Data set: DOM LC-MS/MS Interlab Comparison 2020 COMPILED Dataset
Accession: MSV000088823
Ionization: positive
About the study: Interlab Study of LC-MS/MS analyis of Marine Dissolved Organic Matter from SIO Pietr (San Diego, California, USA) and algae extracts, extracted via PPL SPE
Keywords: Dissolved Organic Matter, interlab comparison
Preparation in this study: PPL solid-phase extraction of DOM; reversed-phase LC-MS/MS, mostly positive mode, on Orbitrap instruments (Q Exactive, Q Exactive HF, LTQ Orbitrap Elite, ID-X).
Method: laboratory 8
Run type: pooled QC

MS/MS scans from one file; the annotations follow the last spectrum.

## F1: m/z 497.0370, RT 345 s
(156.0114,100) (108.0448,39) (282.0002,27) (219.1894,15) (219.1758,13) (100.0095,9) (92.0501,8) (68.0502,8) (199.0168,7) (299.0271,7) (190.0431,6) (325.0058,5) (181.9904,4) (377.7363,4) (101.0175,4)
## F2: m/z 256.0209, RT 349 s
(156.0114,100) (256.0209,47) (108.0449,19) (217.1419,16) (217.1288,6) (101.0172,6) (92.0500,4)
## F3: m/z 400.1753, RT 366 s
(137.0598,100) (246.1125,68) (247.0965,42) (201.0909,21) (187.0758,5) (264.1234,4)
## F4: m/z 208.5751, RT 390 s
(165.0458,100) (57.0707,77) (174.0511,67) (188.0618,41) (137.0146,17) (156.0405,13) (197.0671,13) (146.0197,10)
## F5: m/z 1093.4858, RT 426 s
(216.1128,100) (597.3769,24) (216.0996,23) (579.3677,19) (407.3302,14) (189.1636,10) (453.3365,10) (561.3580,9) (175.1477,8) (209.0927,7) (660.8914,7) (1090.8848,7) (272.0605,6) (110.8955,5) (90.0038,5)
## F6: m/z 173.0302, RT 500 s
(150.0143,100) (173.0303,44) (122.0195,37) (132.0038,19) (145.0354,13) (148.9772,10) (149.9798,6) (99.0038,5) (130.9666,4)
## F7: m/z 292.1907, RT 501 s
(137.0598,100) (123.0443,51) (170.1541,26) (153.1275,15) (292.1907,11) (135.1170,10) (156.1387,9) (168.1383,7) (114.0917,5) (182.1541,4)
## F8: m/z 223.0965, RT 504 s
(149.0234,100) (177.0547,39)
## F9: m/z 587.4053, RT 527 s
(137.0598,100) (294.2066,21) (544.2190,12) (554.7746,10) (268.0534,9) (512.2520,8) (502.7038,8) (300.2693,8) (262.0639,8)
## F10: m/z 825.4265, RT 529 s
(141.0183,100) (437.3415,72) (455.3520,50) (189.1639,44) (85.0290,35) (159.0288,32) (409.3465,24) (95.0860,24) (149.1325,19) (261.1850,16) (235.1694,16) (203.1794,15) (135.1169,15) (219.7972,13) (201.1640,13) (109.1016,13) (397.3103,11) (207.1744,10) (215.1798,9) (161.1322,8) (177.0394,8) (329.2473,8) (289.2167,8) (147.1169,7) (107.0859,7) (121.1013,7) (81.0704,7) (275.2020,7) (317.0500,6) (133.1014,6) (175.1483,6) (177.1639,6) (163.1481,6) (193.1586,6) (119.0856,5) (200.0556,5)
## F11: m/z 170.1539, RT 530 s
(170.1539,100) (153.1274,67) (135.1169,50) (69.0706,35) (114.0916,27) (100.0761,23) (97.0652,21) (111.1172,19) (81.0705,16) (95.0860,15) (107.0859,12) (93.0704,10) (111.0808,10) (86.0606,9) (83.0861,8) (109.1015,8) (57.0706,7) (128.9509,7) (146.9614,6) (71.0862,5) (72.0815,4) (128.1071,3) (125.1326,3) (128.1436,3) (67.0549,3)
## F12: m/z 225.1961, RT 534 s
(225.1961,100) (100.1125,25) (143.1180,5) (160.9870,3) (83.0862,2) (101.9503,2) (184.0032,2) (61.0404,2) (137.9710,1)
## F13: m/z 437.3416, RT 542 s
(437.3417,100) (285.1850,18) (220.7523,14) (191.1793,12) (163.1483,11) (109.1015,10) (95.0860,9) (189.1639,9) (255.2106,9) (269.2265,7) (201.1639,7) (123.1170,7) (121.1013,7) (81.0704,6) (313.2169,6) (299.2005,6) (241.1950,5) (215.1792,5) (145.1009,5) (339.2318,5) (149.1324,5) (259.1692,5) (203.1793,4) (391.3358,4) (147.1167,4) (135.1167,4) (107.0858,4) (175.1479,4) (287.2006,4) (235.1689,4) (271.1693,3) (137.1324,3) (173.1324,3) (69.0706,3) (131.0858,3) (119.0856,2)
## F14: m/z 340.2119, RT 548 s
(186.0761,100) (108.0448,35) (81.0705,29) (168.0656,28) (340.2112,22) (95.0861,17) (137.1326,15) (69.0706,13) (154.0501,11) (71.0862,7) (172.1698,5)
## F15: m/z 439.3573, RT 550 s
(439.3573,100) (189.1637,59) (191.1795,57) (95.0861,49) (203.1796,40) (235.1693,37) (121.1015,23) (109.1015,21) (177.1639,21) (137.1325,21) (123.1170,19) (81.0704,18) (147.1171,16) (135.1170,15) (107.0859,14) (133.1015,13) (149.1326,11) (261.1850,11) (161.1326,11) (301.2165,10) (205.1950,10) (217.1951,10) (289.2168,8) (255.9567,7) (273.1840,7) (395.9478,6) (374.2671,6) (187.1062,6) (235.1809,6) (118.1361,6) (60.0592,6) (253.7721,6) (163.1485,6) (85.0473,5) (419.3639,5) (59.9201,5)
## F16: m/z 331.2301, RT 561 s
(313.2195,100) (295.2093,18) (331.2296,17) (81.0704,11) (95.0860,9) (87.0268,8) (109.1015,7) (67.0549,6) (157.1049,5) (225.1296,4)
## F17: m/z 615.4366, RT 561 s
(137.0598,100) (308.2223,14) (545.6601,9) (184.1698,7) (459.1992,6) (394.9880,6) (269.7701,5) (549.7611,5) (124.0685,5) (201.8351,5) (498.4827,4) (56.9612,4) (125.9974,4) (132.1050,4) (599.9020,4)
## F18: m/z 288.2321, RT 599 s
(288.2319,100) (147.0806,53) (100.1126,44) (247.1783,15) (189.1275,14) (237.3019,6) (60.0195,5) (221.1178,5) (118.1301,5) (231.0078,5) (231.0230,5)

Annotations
F1 (497.0370): Likely formula C17H16N6O6S3 ([M+H]+, ion C17H17N6O6S3+). Class: Benzene and substituted derivatives.
F2 (256.0209): C9H9N3O2S2, seen as [M+H]+; assigned to Sulfathiazole, Nc1ccc(S(=O)(=O)Nc2nccs2)cc1. Class: Benzene and substituted derivatives.
Candidates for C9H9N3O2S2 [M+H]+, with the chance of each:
  Sulfathiazole, Nc1ccc(S(=O)(=O)Nc2nccs2)cc1 0.94
  none of these 0.06
F3 (400.1753): Likely formula C22H25NO6 ([M+H]+, ion C22H26NO6+).
F4 (208.5751): Unassigned.
F5 (1093.4858): No confident match or formula.
F6 (173.0302): Unknown.
F7 (292.1907): Likely formula C17H25NO3 ([M+H]+, ion C17H26NO3+). Class: Phenols. (p = 0.89).
Candidates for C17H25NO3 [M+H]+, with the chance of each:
  N-[(4-hydroxy-3-methoxyphenyl)methyl]non-6-enamide, CCC=CCCCCC(=O)NCc1ccc(O)c(OC)c1 0.17
  Norcapsaicin, COc1cc(CNC(=O)CCCC=CC(C)C)ccc1O 0.06
  N-[(3,4-dihydroxyphenyl)methyl]-8-methylnon-6-enamide, CC(C)C=CCCCCC(=O)NCc1ccc(O)c(O)c1 0.04
  none of these 0.73
F8 (223.0965): C12H14O4, seen as [M+H]+; assigned to Diethyl phthalate, CCOC(=O)c1ccccc1C(=O)OCC. Class: Benzene and substituted derivatives. (p = 0.94).
Candidates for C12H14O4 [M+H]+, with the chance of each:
  Diethyl phthalate, CCOC(=O)c1ccccc1C(=O)OCC 0.94
  none of these 0.06
F9 (587.4053): Ion formula C34H55N2O6+; adduct and structure open. Class: Phenols. (p = 0.99).
Candidates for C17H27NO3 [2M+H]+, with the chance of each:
  Nonivamide, CCCCCCCCC(=O)NCc1ccc(O)c(OC)c1 0.30
  Nordihydrocapsaicin, COc1cc(CNC(=O)CCCCCC(C)C)ccc1O 0.28
  dopamine-C9:0, CCCCCCCCC(=O)NCCc1ccc(O)c(O)c1 0.05
  none of these 0.37
F10 (825.4265): Likely formula C42H64O16 ([M+H]+, ion C42H65O16+). Class: Prenol lipids.
F11 (170.1539): Ion formula C10H20NO+; adduct and structure open.
F12 (225.1961): C13H24N2O, seen as [M+H]+; assigned to Dicyclohexylurea, O=C(NC1CCCCC1)NC1CCCCC1. Class: Organic carbonic acids and derivatives. (p = 0.95).
Candidates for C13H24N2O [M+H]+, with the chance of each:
  Dicyclohexylurea, O=C(NC1CCCCC1)NC1CCCCC1 0.95
  none of these 0.05
F13 (437.3416): Ion formula C30H45O2+; adduct and structure open. Class: Prenol lipids. (p = 1.00)
F14 (340.2119): Ion formula C18H30NO5+; adduct and structure open.
F15 (439.3573): C30H48O3, seen as [M+H-H2O]+. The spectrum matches Katonic acid, CC1(C(=O)O)CCC2(C)CCC3(C)C(=CCC4C5(C)CCC(O)C(C)(C)C5CCC43C)C2C1 (MSI level 2). Belongs to Lipids and lipid-like molecules / Prenol lipids.
F16 (331.2301): Best ion formula, uncertain: C18H35O3S+. (p = 0.81)
F17 (615.4366): Ion formula C36H59N2O6+; adduct and structure open. Class: Phenols.
Candidates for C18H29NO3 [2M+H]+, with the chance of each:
  n-vanillyldecanamide, CCCCCCCCCC(=O)NCc1ccc(O)c(OC)c1 0.13
  Dihydrocapsaicin, COc1cc(CNC(=O)CCCCCCC(C)C)ccc1O 0.12
  N-[(4-hydroxy-3-methoxyphenyl)methyl]-7-methylnonanamide, CCC(C)CCCCCC(=O)NCc1ccc(O)c(OC)c1 0.03
  none of these 0.72
F18 (288.2321): Ion formula C19H30NO+; adduct and structure open. (p = 0.98)
